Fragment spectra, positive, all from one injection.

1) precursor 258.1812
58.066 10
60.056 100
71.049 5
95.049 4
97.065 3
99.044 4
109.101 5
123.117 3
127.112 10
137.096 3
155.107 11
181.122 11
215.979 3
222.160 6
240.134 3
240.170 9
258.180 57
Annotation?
Best ion formula, uncertain: C12H24N3O3+. Confidence 0.51. Elutes at 0.9 min.
Peaks: 58.066: C3H8N+; 71.049: C4H7O+; 95.049: C6H7O+; 109.101: C8H13+; 127.112: C8H15O+; 155.107: C9H15O2+; 181.122: C11H17O2+ loss of CH7N3O; 222.160: C12H20N3O+ loss of 2 H2O; 240.170: C12H22N3O2+ loss of H2O; 258.180: C12H24N3O3+ precursor

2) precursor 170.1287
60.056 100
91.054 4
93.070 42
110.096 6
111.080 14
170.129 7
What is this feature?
The ion is C8H16N3O+. Confidence 0.99. Elutes at 1.3 min.
Peaks: 93.070: C7H9+ loss of CH7N3O; 110.096: C7H12N+ loss of CH4N2O; 111.080: C7H11O+ loss of CH5N3; 170.129: C8H16N3O+ precursor

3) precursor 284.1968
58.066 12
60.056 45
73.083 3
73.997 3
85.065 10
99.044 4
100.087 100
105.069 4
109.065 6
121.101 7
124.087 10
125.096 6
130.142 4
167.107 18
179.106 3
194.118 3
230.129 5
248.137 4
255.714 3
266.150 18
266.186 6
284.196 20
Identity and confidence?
Best ion formula, uncertain: C14H26N3O3+. This ion alone may not settle the call. Confidence 0.78. Elutes at 1.5 min.
Peaks: 58.066: C3H8N+; 85.065: C5H9O+; 99.044: C5H7O2+; 100.087: C4H10N3+; 109.065: C7H9O+; 124.087: C6H10N3+; 125.096: C8H13O+; 167.107: C10H15O2+; 266.186: C14H24N3O2+ loss of H2O; 284.196: C14H26N3O3+ precursor

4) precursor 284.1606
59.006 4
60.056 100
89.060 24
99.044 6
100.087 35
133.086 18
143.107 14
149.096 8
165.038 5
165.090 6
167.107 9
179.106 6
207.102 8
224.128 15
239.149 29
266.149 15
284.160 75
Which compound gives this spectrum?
Best ion formula, uncertain: C13H22N3O4+. This ion alone may not settle the call. Confidence 0.53. Elutes at 1.1 min.
Peaks: 89.060: C4H9O2+; 99.044: C5H7O2+; 100.087: C4H10N3+; 133.086: C6H13O3+; 143.107: C8H15O2+; 149.096: C10H13O+; 165.090: C10H13O2+; 167.107: C10H15O2+; 179.106: C11H15O2+; 207.102: C12H15O3+ loss of CH7N3O; 224.128: C12H18NO3+ loss of CH4N2O; 266.149: C13H20N3O3+ loss of H2O; 284.160: C13H22N3O4+ precursor

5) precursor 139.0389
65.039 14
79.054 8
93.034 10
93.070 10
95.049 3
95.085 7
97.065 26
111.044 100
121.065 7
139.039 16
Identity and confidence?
Likely formula C7H6O3 ([M+H]+, ion C7H7O3+). Confidence 0.90. Elutes at 1.1 min.
Possible structures for C7H6O3 [M+H]+ (probability): COC1=CC(=O)C=CC1=O (0.12); 4-methoxycyclohexa-3,5-diene-1,2-dione, COC1=CC(=O)C(=O)C=C1 (0.09); 3-methoxy-[1,2]benzoquinone, COC1=CC=CC(=O)C1=O (0.07); 2-hydroxy-5-methylcyclohexa-2,5-diene-1,4-dione, CC1=CC(=O)C(O)=CC1=O (0.05); 4-(hydroxymethyl)cyclohexa-3,5-diene-1,2-dione, O=C1C=CC(CO)=CC1=O (0.04); other (0.63)
Peaks: 65.039: C5H5+ loss of C2H2O3; 93.034: C6H5O+ loss of CH2O2; 111.044: C6H7O2+ loss of CO; 139.039: C7H7O3+ precursor

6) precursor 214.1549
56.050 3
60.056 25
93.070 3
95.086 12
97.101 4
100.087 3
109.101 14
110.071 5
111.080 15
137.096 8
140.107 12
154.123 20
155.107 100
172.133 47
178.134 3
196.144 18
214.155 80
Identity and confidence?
Likely formula C10H19N3O2 ([M+H]+, ion C10H20N3O2+). Confidence 0.86. Elutes at 1.2 min.
Peaks: 95.086: C7H11+; 97.101: C7H13+; 109.101: C8H13+; 110.071: C5H8N3+; 111.080: C7H11O+; 137.096: C9H13O+ loss of CH7N3O; 140.107: C8H14NO+ loss of C2H6N2O; 154.123: C9H16NO+ loss of CH4N2O; 155.107: C9H15O2+ loss of CH5N3; 172.133: C9H18NO2+ loss of CH2N2; 196.144: C10H18N3O+ loss of H2O; 214.155: C10H20N3O2+ precursor

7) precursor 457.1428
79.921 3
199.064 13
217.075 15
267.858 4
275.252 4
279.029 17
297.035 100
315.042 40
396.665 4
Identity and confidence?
Unassigned. Elutes at 1.0 min.

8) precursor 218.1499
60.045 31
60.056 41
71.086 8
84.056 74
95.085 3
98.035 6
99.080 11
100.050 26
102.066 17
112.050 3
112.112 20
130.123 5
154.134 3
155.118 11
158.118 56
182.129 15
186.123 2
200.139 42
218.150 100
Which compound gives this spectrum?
The ion is C9H20N3O3+. Class: Carboxylic acids and derivatives. Confidence 1.00. Elutes at 1.2 min.
Peaks: 60.045: C2H6NO+; 71.086: C5H11+; 84.056: C3H6N3+; 95.085: C7H11+; 98.035: C3H4N3O+; 99.080: C6H11O+; 100.050: C3H6N3O+; 102.066: C3H8N3O+; 112.112: C7H14N+; 130.123: C7H16NO+ loss of C2H4N2O2; 155.118: C8H15N2O+ loss of CH5NO2; 158.118: C8H16NO2+ loss of CH4N2O; 182.129: C9H16N3O+ loss of 2 H2O; 200.139: C9H18N3O2+ loss of H2O; 218.150: C9H20N3O3+ precursor

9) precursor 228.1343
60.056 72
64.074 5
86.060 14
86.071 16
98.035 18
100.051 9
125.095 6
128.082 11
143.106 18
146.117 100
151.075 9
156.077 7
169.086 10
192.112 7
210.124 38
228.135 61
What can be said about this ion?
Best ion formula, uncertain: C10H18N3O3+. Confidence 0.55. Elutes at 0.9 min.
Possible structures for C10H17N3O3 [M+H]+ (probability): 2-amino-5-butyl-5-(2-hydroxyethyl)-1H-pyrimidine-4,6-dione, CCCCC1(CCO)C(=O)N=C(N)NC1=O (0.06); N=C(N)NC(=O)C=CCCCCCC(=O)O (in silico) (0.06); other (0.88)
Peaks: 86.060: C4H8NO+; 86.071: C3H8N3+; 98.035: C3H4N3O+; 100.051: C3H6N3O+; 125.095: C8H13O+; 128.082: C5H10N3O+; 143.106: C8H15O2+ loss of C2H3N3O; 146.117: C7H16NO2+ loss of C3H2N2O; 151.075: C9H11O2+ loss of CH7N3O; 156.077: C6H10N3O2+ loss of C4H8O; 169.086: C9H13O3+ loss of CH5N3; 192.112: C10H14N3O+ loss of 2 H2O; 210.124: C10H16N3O2+ loss of H2O; 228.135: C10H18N3O3+ precursor

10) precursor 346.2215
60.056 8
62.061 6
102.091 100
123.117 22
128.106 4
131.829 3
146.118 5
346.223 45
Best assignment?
Likely formula C17H31NO6 ([M+H]+, ion C17H32NO6+). Confidence 0.97. Elutes at 1.4 min.
Possible structures for C17H31NO6 [M+H]+ (probability): CC1(C)CC(OC(=O)CCC(=O)OCCO)CC(C)(C)N1CCO (in silico) (0.16); CC1(C)CC(OCCOC(=O)CCC(=O)O)CC(C)(C)N1CCO (in silico) (0.05); other (0.79)
Peaks: 62.061: C2H8NO+; 102.091: C5H12NO+; 123.117: C9H15+; 128.106: C7H14NO+; 146.118: C7H16NO2+; 346.223: C17H32NO6+ precursor

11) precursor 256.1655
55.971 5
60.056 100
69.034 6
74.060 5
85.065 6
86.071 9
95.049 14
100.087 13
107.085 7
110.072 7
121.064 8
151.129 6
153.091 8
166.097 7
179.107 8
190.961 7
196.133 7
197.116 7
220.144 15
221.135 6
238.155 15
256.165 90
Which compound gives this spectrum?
Best ion formula, uncertain: C12H22N3O3+. Confidence 0.61. Elutes at 1.1 min.
Peaks: 69.034: C4H5O+; 74.060: C3H8NO+; 85.065: C5H9O+; 86.071: C3H8N3+; 95.049: C6H7O+; 100.087: C4H10N3+; 107.085: C8H11+; 121.064: C8H9O+; 153.091: C9H13O2+; 166.097: C8H12N3O+ loss of C4H10O2; 179.107: C11H15O2+ loss of CH7N3O; 196.133: C11H18NO2+ loss of CH4N2O; 197.116: C11H17O3+ loss of CH5N3; 220.144: C12H18N3O+ loss of 2 H2O; 238.155: C12H20N3O2+ loss of H2O; 256.165: C12H22N3O3+ precursor

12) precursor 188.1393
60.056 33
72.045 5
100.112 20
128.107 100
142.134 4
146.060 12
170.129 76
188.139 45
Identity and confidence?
Likely formula C8H17N3O2 ([M+H]+, ion C8H18N3O2+). Confidence 0.89. Elutes at 1.4 min.
Possible structures for C8H17N3O2 [M+H]+ (probability): 2-(diaminomethylideneamino)heptanoic acid, CCCCCC(N=C(N)N)C(=O)O (0.19); 5-(diaminomethylideneamino)-2-ethylpentanoic acid, CCC(CCCN=C(N)N)C(=O)O (0.03); other (0.78)
Peaks: 72.045: C3H6NO+; 100.112: C6H14N+ loss of C2H4N2O2; 128.107: C7H14NO+ loss of CH4N2O; 170.129: C8H16N3O+ loss of H2O; 188.139: C8H18N3O2+ precursor

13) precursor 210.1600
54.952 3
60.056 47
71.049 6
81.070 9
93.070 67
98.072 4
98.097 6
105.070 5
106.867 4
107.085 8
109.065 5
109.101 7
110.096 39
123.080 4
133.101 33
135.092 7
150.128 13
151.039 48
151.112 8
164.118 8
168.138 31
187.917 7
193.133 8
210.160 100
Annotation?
The ion is C11H20N3O+. Confidence 0.95. Elutes at 1.3 min.
Peaks: 71.049: C4H7O+; 81.070: C6H9+; 93.070: C7H9+; 98.072: C4H8N3+; 98.097: C6H12N+; 105.070: C8H9+; 107.085: C8H11+; 109.065: C7H9O+; 109.101: C8H13+; 110.096: C7H12N+; 123.080: C8H11O+ loss of C3H9N3; 133.101: C10H13+ loss of CH7N3O; 135.092: C8H11N2+ loss of C3H9NO; 150.128: C10H16N+ loss of CH4N2O; 151.112: C10H15O+ loss of CH5N3; 164.118: C9H14N3+ loss of C2H6O; 168.138: C10H18NO+ loss of CH2N2; 193.133: C11H17N2O+ loss of NH3; 210.160: C11H20N3O+ precursor

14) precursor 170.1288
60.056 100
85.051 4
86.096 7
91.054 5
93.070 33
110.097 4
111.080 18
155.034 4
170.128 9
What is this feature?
The ion is C8H16N3O+. Confidence 0.99. Elutes at 0.9 min.
Peaks: 86.096: C5H12N+ loss of C3H4N2O; 91.054: C7H7+ loss of CH9N3O; 93.070: C7H9+ loss of CH7N3O; 111.080: C7H11O+ loss of CH5N3; 170.128: C8H16N3O+ precursor

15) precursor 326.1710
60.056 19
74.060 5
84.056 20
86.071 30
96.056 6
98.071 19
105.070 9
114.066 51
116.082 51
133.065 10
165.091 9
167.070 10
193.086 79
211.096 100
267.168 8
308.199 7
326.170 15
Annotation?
Best ion formula, uncertain: C15H24N3O5+. Confidence 0.70. Elutes at 1.0 min.
Peaks: 74.060: C3H8NO+; 84.056: C3H6N3+; 86.071: C3H8N3+; 96.056: C4H6N3+; 98.071: C4H8N3+; 105.070: C8H9+; 114.066: C4H8N3O+; 116.082: C4H10N3O+; 133.065: C9H9O+; 165.091: C10H13O2+; 167.070: C9H11O3+; 193.086: C11H13O3+; 211.096: C11H15O4+; 326.170: C15H24N3O5+ precursor

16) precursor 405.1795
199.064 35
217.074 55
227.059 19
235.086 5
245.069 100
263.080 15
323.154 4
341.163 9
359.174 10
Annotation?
Not annotated. Elutes at 1.0 min.

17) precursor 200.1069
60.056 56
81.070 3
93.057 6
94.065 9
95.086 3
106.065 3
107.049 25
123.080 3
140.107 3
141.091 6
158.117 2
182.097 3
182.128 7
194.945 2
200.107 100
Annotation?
Likely formula C13H13NO ([M+H]+, ion C13H14NO+). Confidence 1.00. Elutes at 1.1 min.
Possible structures for C13H13NO [M+H]+ (probability): 4-(2-pyridin-2-ylethyl)phenol, Oc1ccc(CCc2ccccn2)cc1 (0.18); other (0.82)
Peaks: 81.070: C6H9+; 93.057: C6H7N+•; 94.065: C6H8N+; 95.086: C7H11+; 106.065: C7H8N+ loss of C6H6O; 107.049: C7H7O+ loss of C6H7N; 123.080: C8H11O+ loss of C5H3N; 182.097: C13H12N+ loss of H2O; 200.107: C13H14NO+ precursor

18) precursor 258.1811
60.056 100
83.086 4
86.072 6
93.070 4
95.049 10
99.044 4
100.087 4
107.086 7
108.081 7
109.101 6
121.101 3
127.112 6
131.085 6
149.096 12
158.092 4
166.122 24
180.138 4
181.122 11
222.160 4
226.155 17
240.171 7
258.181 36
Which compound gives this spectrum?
Best ion formula, uncertain: C12H24N3O3+. Confidence 0.66. Elutes at 1.3 min.
Peaks: 83.086: C6H11+; 86.072: C3H8N3+; 95.049: C6H7O+; 100.087: C4H10N3+; 107.086: C8H11+; 108.081: C7H10N+; 109.101: C8H13+; 127.112: C8H15O+; 131.085: C10H11+; 149.096: C10H13O+; 166.122: C10H16NO+ loss of C2H8N2O2; 180.138: C11H18NO+ loss of CH6N2O2; 181.122: C11H17O2+ loss of CH7N3O; 226.155: C11H20N3O2+ loss of CH4O; 240.171: C12H22N3O2+ loss of H2O; 258.181: C12H24N3O3+ precursor

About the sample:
Source given for the study: environmental samples
MS platform: Q Exactive
Method: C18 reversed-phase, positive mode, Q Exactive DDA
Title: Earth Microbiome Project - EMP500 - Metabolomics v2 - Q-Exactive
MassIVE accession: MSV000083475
